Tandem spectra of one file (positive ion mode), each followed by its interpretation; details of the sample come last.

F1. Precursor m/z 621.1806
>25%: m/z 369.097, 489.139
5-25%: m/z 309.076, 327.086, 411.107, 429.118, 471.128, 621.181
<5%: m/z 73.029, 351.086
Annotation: Likely formula C29H32O15 ([M+H]+, ion C29H33O15+). Retention time: 5.1 min.
Peak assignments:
309.076 C18H13O5+
327.086 C18H15O6+
369.097 C20H17O7+
411.107 C22H19O8+
429.118 C22H21O9+
471.128 C24H23O10+
489.139 C24H25O11+
621.181 C29H33O15+ (precursor)

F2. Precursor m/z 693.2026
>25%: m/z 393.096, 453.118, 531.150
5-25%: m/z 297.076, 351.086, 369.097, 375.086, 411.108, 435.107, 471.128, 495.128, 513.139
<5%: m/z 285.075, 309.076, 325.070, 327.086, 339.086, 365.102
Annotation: Likely formula C32H36O17 ([M+H]+, ion C32H37O17+). Retention time: 5.5 min.
Peak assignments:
297.076 C17H13O5+
309.076 C18H13O5+
325.070 C18H13O6+
327.086 C18H15O6+
351.086 C20H15O6+
369.097 C20H17O7+
375.086 C22H15O6+
393.096 C22H17O7+
411.108 C22H19O8+
435.107 C24H19O8+
453.118 C24H21O9+
471.128 C24H23O10+
495.128 C26H23O10+
513.139 C26H25O11+
531.150 C26H27O12+

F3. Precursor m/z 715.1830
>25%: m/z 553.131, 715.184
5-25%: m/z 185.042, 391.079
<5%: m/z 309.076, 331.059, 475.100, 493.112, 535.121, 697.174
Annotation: Likely formula C32H36O17 ([M+Na]+, ion C32H36NaO17+). Retention time: 5.3 min.
Peak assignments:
185.042 C6H10NaO5+
309.076 C18H13O5+
391.079 C20H16NaO7+
535.121 C26H24NaO11+
553.131 C26H26NaO12+
715.184 C32H36NaO17+ (precursor)

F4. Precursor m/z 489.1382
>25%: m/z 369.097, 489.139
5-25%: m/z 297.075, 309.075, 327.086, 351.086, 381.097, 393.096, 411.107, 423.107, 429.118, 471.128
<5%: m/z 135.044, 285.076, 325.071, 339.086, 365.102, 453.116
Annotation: Composition C24H25O11+; not identified further. Possibly formed in the source. Retention time: 5.0 min.
Peak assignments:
285.076 C16H13O5+
297.075 C17H13O5+
309.075 C18H13O5+
325.071 C18H13O6+
327.086 C18H15O6+
339.086 C19H15O6+
351.086 C20H15O6+
369.097 C20H17O7+
381.097 C21H17O7+
393.096 C22H17O7+ (loss of C2H8O4)
411.107 C22H19O8+ (loss of C2H6O3)
423.107 C23H19O8+ (loss of CH6O3)
429.118 C22H21O9+ (loss of C2H4O2)
471.128 C24H23O10+ (loss of H2O)
489.139 C24H25O11+ (precursor)

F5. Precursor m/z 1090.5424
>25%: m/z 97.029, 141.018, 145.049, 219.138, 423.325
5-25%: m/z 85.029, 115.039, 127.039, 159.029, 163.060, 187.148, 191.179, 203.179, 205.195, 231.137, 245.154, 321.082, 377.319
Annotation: Likely formula C52H80O23 ([M+NH4]+, ion C52H84NO23+). Retention time: 5.6 min.
Peak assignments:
85.029 C4H5O2+
97.029 C5H5O2+
115.039 C5H7O3+
127.039 C6H7O3+
141.018 C6H5O4+
145.049 C6H9O4+
159.029 C6H7O5+
163.060 C6H11O5+
187.148 C14H19+
191.179 C14H23+
203.179 C15H23+
205.195 C15H25+
219.138 C14H19O2+
231.137 C15H19O2+
245.154 C16H21O2+
321.082 C12H17O10+
377.319 C28H41+
423.325 C29H43O2+

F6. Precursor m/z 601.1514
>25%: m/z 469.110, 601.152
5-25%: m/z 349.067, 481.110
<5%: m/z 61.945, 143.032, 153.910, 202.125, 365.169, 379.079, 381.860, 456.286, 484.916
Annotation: Likely formula C27H30O14 ([M+Na]+, ion C27H30NaO14+). Retention time: 4.8 min.
Peak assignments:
143.032 C4H8NaO4+
379.079 C19H16NaO7+
469.110 C22H22NaO10+
481.110 C23H22NaO10+
601.152 C27H30NaO14+ (precursor)

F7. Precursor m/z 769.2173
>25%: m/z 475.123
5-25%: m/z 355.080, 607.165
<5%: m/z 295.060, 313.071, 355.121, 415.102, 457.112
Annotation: Likely formula C34H40O20 ([M+H]+, ion C34H41O20+). Retention time: 4.3 min.
Peak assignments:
355.080 C19H15O7+
415.102 C21H19O9+
457.112 C23H21O10+
475.123 C23H23O11+
607.165 C28H31O15+

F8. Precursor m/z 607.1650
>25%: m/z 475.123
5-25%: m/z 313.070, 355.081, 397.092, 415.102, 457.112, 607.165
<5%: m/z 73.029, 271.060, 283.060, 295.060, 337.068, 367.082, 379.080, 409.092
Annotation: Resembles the [M+H]+ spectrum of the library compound (O=c1c(-c2ccc(O)cc2)coc2c(C3OC(CO)C(O)C(OC4OCC(O)C(O)C4O)C3O)c(O)cc(O)c12, m/z 565.1552); the precursor differs by +C2H2O. Ion C28H31O15+, neutral C28H30O15. The scaffold is a hypothesis. Retention time: 4.5 min.
Peak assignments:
73.029 C3H5O2+
271.060 C15H11O5+
283.060 C16H11O5+
295.060 C17H11O5+
313.070 C17H13O6+
355.081 C19H15O7+
367.082 C20H15O7+
379.080 C21H15O7+
397.092 C21H17O8+
409.092 C22H17O8+
415.102 C21H19O9+
457.112 C23H21O10+
475.123 C23H23O11+
607.165 C28H31O15+ (precursor)

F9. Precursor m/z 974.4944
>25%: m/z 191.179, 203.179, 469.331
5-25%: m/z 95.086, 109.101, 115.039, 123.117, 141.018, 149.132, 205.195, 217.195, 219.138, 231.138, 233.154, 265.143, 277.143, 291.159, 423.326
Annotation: Likely formula C47H72O20 ([M+NH4]+, ion C47H76NO20+). Retention time: 4.8 min.
Peak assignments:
95.086 C7H11+
109.101 C8H13+
115.039 C5H7O3+
123.117 C9H15+
141.018 C6H5O4+
149.132 C11H17+
191.179 C14H23+
203.179 C15H23+
205.195 C15H25+
217.195 C16H25+
219.138 C14H19O2+
231.138 C15H19O2+
233.154 C15H21O2+
265.143 C15H21O4+
277.143 C16H21O4+
291.159 C17H23O4+
423.326 C29H43O2+
469.331 C30H45O4+

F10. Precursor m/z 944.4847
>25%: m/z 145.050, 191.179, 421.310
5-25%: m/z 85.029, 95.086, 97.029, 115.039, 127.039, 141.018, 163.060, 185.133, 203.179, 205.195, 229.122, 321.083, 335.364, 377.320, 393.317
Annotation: Likely formula C46H70O19 ([M+NH4]+, ion C46H74NO19+). Retention time: 5.2 min.
Peak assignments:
85.029 C4H5O2+
95.086 C7H11+
97.029 C5H5O2+
115.039 C5H7O3+
127.039 C6H7O3+
141.018 C6H5O4+
145.050 C6H9O4+
163.060 C6H11O5+
185.133 C14H17+
191.179 C14H23+
203.179 C15H23+
205.195 C15H25+
229.122 C15H17O2+
321.083 C12H17O10+
377.320 C28H41+
393.317 C28H41O+
421.310 C29H41O2+

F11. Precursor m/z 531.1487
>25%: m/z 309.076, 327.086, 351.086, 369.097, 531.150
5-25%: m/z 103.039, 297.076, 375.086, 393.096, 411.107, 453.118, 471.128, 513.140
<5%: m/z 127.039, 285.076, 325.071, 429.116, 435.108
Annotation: Likely formula C26H26O12 ([M+H]+, ion C26H27O12+). Class: Flavonoids. Retention time: 5.3 min.
Peak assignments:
103.039 C4H7O3+
285.076 C16H13O5+
297.076 C17H13O5+
309.076 C18H13O5+
327.086 C18H15O6+
351.086 C20H15O6+
369.097 C20H17O7+
393.096 C22H17O7+
411.107 C22H19O8+
453.118 C24H21O9+ (loss of C2H6O3)
471.128 C24H23O10+ (loss of C2H4O2)
513.140 C26H25O11+ (loss of H2O)
531.150 C26H27O12+ (precursor)

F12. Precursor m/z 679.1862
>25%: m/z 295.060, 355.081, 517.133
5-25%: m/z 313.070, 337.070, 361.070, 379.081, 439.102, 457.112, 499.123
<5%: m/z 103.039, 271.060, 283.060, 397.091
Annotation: Likely formula C31H34O17 ([M+H]+, ion C31H35O17+). Retention time: 4.7 min.
Peak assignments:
103.039 C4H7O3+
295.060 C17H11O5+
313.070 C17H13O6+
337.070 C19H13O6+
355.081 C19H15O7+
361.070 C21H13O6+
379.081 C21H15O7+
397.091 C21H17O8+
439.102 C23H19O9+
457.112 C23H21O10+
499.123 C25H23O11+
517.133 C25H25O12+

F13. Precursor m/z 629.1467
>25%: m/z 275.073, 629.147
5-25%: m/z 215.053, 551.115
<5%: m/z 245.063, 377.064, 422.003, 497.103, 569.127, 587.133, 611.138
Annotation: Likely formula C28H30O15 ([M+Na]+, ion C28H30NaO15+). Retention time: 4.6 min.
Peak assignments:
215.053 C7H12NaO6+
275.073 C9H16NaO8+
551.115 C26H24NaO12+ (loss of C2H6O3)
569.127 C26H26NaO13+ (loss of C2H4O2)
611.138 C28H28NaO14+ (loss of H2O)
629.147 C28H30NaO15+ (precursor)

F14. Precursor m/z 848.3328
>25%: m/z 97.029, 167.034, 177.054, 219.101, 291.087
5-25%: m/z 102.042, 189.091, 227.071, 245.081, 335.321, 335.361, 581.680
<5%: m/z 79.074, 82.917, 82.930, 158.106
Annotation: Likely formula C41H50O18 ([M+NH4]+, ion C41H54NO18+). Retention time: 5.1 min.
Peak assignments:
97.029 C5H5O2+
167.034 C8H7O4+
177.054 C10H9O3+
189.091 C12H13O2+
219.101 C13H15O3+
227.071 C14H11O3+
245.081 C14H13O4+
291.087 C15H15O6+

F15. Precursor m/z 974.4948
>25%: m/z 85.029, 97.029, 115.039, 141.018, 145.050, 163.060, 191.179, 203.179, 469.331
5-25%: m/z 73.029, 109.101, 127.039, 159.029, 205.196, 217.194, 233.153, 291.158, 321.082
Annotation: Likely formula C47H72O20 ([M+NH4]+, ion C47H76NO20+). Retention time: 5.5 min.
Peak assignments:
73.029 C3H5O2+
85.029 C4H5O2+
97.029 C5H5O2+
109.101 C8H13+
115.039 C5H7O3+
127.039 C6H7O3+
141.018 C6H5O4+
145.050 C6H9O4+
159.029 C6H7O5+
163.060 C6H11O5+
191.179 C14H23+
203.179 C15H23+
205.196 C15H25+
217.194 C16H25+
233.153 C15H21O2+
291.158 C17H23O4+
321.082 C12H17O10+
469.331 C30H45O4+

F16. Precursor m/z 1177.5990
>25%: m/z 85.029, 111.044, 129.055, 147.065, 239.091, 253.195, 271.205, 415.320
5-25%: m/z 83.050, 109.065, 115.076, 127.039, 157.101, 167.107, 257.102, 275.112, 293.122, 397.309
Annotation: Composition C57H93O25+; not identified further. Retention time: 5.0 min.
Peak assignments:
83.050 C5H7O+
85.029 C4H5O2+
109.065 C7H9O+
111.044 C6H7O2+
115.076 C6H11O2+
127.039 C6H7O3+
129.055 C6H9O3+
147.065 C6H11O4+
157.101 C12H13+
167.107 C10H15O2+
239.091 C12H15O5+
253.195 C19H25+
257.102 C12H17O6+
271.205 C19H27O+
275.112 C12H19O7+
293.122 C12H21O8+
397.309 C27H41O2+
415.320 C27H43O3+

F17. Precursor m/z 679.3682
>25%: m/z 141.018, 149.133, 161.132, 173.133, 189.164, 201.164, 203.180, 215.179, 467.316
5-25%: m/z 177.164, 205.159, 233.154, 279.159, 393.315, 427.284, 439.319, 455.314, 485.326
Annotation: Likely formula C36H54O12 ([M+H]+, ion C36H55O12+). Retention time: 5.6 min.
Peak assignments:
141.018 C6H5O4+
149.133 C11H17+
161.132 C12H17+
173.133 C13H17+
177.164 C13H21+
189.164 C14H21+
201.164 C15H21+
203.180 C15H23+
205.159 C14H21O+
215.179 C16H23+
233.154 C15H21O2+
279.159 C16H23O4+
393.315 C28H41O+
427.284 C27H39O4+
439.319 C29H43O3+
455.314 C29H43O4+
467.316 C30H43O4+
485.326 C30H45O5+

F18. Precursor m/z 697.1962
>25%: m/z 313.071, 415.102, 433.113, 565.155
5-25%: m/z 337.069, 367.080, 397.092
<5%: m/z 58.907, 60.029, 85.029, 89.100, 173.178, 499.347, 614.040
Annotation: Likely formula C31H36O18 ([M+H]+, ion C31H37O18+). Retention time: 4.2 min.
Peak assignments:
313.071 C17H13O6+
337.069 C19H13O6+
367.080 C20H15O7+
397.092 C21H17O8+
415.102 C21H19O9+
433.113 C21H21O10+
565.155 C26H29O14+

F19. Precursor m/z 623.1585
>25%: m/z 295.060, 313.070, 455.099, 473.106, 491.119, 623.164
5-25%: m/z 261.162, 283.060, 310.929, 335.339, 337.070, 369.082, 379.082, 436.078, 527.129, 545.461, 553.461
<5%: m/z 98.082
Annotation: Tentative composition C28H31O16+. Retention time: 5.0 min.
Peak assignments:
283.060 C16H11O5+
295.060 C17H11O5+
313.070 C17H13O6+
337.070 C19H13O6+
369.082 C16H17O10+
379.082 C21H15O7+
455.099 C23H19O10+
473.106 C23H21O11+
491.119 C23H23O12+
623.164 C28H31O16+ (precursor)

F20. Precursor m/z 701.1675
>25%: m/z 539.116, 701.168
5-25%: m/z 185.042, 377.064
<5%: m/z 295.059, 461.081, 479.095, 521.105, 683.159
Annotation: Likely formula C31H34O17 ([M+Na]+, ion C31H34NaO17+). Class: Flavonoids. Retention time: 4.8 min.
Peak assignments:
185.042 C6H10NaO5+
377.064 C19H14NaO7+
539.116 C25H24NaO12+
701.168 C31H34NaO17+ (precursor)

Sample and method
Species: Beta vulgaris
Mass spectrometer: Orbitrap Fusion
Study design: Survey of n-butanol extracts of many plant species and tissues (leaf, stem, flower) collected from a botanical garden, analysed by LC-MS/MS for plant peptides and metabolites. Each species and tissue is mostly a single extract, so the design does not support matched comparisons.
Material: stem
Setting: botanical garden, adult live plants
Data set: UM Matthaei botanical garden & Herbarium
